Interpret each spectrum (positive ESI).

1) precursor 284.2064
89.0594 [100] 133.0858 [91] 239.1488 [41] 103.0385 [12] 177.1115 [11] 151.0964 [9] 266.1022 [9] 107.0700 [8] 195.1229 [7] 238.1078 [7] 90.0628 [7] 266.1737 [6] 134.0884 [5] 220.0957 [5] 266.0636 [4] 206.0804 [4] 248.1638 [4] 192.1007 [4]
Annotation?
C12H30NO6+; most likely C12H26O6 as [M+NH4]+. No structure assigned. Elutes at 168 s.
Peak formulas, by exact mass: m/z 89.0594 C4H9O2+ (C8H21NO4 lost); m/z 103.0385 C4H7O3+ (C8H23NO3 lost); m/z 107.0700 C4H11O3+ (C8H19NO3 lost); m/z 133.0858 C6H13O3+ (C6H17NO3 lost); m/z 151.0964 C6H15O4+ (C6H15NO2 lost); m/z 195.1229 C8H19O5+ (C4H11NO lost); m/z 239.1488 C10H23O6+ (C2H7N lost)
Chance of each structure for C12H26O6 [M+NH4]+: 3,6,9,12,15-Pentaoxaheptadecan-1-ol, CCOCCOCCOCCOCCOCCO, p=41%; something else, p=59%

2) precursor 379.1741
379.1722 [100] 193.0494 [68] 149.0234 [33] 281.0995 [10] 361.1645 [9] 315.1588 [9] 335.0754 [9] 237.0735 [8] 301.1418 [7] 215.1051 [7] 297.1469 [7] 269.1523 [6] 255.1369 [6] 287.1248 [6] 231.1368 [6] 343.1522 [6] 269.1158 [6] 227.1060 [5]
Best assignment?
C20H27O7+; most likely C20H26O7 as [M+H]+. No structure assigned. Elutes at 575 s.
Peak formulas, by exact mass: m/z 149.0234 C8H5O3+; m/z 193.0494 C10H9O4+ (C10H18O3 lost); m/z 227.1060 C15H15O2+ (C5H12O5 lost); m/z 231.1368 C15H19O2+ (C5H8O5 lost); m/z 255.1369 C17H19O2+ (C3H8O5 lost); m/z 269.1158 C17H17O3+ (C3H10O4 lost); m/z 269.1523 C18H21O2+ (C2H6O5 lost); m/z 297.1469 C19H21O3+ (CH6O4 lost); m/z 301.1418 C18H21O4+ (C2H6O3 lost); m/z 315.1588 C19H23O4+ (CH2O2 + H2O lost); m/z 343.1522 C20H23O5+ (2 H2O lost); m/z 361.1645 C20H25O6+ (H2O lost); m/z 379.1722 C20H27O7+ precursor

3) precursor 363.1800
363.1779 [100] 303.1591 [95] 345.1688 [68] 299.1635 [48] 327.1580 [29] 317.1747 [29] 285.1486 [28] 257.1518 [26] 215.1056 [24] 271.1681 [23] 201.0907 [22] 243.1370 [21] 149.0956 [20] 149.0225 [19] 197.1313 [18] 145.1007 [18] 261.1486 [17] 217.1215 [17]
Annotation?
C20H27O6+; most likely C20H26O6 as [M+H]+. No structure assigned. Elutes at 641 s.
Peak formulas, by exact mass: m/z 145.1007 C11H13+; m/z 149.0225 C8H5O3+; m/z 149.0956 C10H13O+; m/z 197.1313 C15H17+ (C5H10O6 lost); m/z 201.0907 C13H13O2+ (C7H14O4 lost); m/z 215.1056 C14H15O2+ (C6H12O4 lost); m/z 217.1215 C14H17O2+ (C6H10O4 lost); m/z 243.1370 C16H19O2+ (C4H8O4 lost); m/z 261.1486 C16H21O3+ (C4H6O3 lost); m/z 271.1681 C18H23O2+ (C2H4O4 lost); m/z 285.1486 C18H21O3+ (C2H6O3 lost); m/z 299.1635 C19H23O3+ (CH2O2 + H2O lost); m/z 303.1591 C18H23O4+ (C2H4O2 lost); m/z 317.1747 C19H25O4+ (CH2O2 lost); m/z 327.1580 C20H23O4+ (2 H2O lost); m/z 345.1688 C20H25O5+ (H2O lost); m/z 363.1779 C20H27O6+ precursor

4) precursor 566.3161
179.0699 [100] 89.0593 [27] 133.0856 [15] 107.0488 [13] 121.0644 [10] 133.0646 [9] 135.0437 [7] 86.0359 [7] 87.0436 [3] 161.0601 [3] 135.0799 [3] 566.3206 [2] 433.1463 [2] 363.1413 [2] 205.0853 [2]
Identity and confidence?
C26H48NO12+; most likely C26H44O12 as [M+NH4]+. No structure assigned. Elutes at 680 s.
Peak formulas, by exact mass: m/z 89.0593 C4H9O2+; m/z 107.0488 C7H7O+; m/z 121.0644 C8H9O+; m/z 133.0646 C9H9O+; m/z 133.0856 C6H13O3+; m/z 135.0437 C8H7O2+; m/z 179.0699 C10H11O3+; m/z 566.3206 C26H48NO12+ precursor
Chance of each structure for C26H44O12 [M+NH4]+: O=C(COc1ccccc1)OCCOCCOCCOCCOCCOCCOCCOCCOCCO (in silico), p=16%; something else, p=84%

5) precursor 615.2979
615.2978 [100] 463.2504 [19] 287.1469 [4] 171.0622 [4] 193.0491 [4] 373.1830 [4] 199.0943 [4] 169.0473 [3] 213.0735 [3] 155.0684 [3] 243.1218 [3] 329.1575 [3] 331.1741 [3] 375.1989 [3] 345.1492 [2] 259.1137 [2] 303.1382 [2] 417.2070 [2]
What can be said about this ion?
C28H48NaO13+; most likely C28H48O13 as [M+Na]+. No structure assigned. Class: Benzene and substituted derivatives. This ion alone may not settle the call. Elutes at 693 s.
Peak formulas, by exact mass: m/z 155.0684 C6H12NaO3+; m/z 169.0473 C6H10NaO4+; m/z 171.0622 C6H12NaO4+; m/z 193.0491 C10H9O4+; m/z 199.0943 C8H16NaO4+; m/z 213.0735 C8H14NaO5+; m/z 243.1218 C12H19O5+; m/z 259.1137 C10H20NaO6+; m/z 287.1469 C12H24NaO6+; m/z 303.1382 C21H19O2+; m/z 331.1741 C16H27O7+; m/z 373.1830 C16H30NaO8+; m/z 375.1989 C16H32NaO8+; m/z 417.2070 C18H34NaO9+ (C10H14O4 lost); m/z 463.2504 C20H40NaO10+ (C8H8O3 lost); m/z 615.2978 C28H48NaO13+ precursor

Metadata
Source given for the study: environmental samples
MS platform: Q Exactive
Preparation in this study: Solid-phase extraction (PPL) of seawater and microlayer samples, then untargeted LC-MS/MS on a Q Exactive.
Material: dissolved organic matter
Extract: solid-phase extraction (PPL)
Setting: seaspray mesocosm
Project: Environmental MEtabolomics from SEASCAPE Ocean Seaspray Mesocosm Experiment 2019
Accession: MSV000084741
